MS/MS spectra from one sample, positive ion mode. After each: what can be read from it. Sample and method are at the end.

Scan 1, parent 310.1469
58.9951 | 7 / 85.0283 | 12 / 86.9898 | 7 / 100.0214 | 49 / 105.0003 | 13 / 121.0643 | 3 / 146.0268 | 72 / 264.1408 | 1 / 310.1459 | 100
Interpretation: Ion C16H24NO3S+; neutral C16H23NO3S, RDBE 6; structure open. tR 3.5 min.
Assigned peaks: 58.9951 C2H3S+; 85.0283 C4H5O2+; 86.9898 C3H3OS+; 100.0214 C4H6NS+; 105.0003 C3H5O2S+; 121.0643 C8H9O+; 146.0268 C5H8NO2S+; 310.1459 precursor

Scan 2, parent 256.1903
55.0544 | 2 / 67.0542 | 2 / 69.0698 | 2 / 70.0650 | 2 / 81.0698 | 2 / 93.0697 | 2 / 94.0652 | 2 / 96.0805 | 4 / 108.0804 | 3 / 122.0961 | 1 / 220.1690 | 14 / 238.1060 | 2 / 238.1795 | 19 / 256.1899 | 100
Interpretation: Composition C14H26NO3+; not identified further. tR 3.6 min.
Assigned peaks: 55.0544 C4H7+; 67.0542 C5H7+; 69.0698 C5H9+; 70.0650 C4H8N+; 81.0698 C6H9+; 93.0697 C7H9+; 94.0652 C6H8N+; 96.0805 C6H10N+; 108.0804 C7H10N+; 122.0961 C8H12N+; 220.1690 C14H22NO+; 238.1795 C14H24NO2+; 256.1899 precursor

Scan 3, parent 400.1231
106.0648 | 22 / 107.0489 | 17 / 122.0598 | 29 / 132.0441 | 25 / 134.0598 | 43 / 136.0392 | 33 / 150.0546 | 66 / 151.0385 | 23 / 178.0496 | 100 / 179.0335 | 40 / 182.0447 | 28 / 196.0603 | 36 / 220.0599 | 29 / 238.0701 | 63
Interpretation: Composition C17H22NO10+; not identified further. tR 3.6 min.
Assigned peaks: 106.0648 C7H8N+; 107.0489 C7H7O+; 122.0598 C7H8NO+; 132.0441 C8H6NO+; 134.0598 C8H8NO+; 136.0392 C7H6NO2+; 150.0546 C8H8NO2+; 151.0385 C8H7O3+; 178.0496 C9H8NO3+; 179.0335 C9H7O4+; 182.0447 C8H8NO4+; 196.0603 C9H10NO4+; 220.0599 C11H10NO4+; 238.0701 C11H12NO5+

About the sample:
Organism or sample type: Mus musculus
Acquired on: Q Exactive
Extract: 70% methanol
Material: feces
Genotype: heterozygous Baat knockout
Data set: BAAT knockout mouse metabolome
Accession: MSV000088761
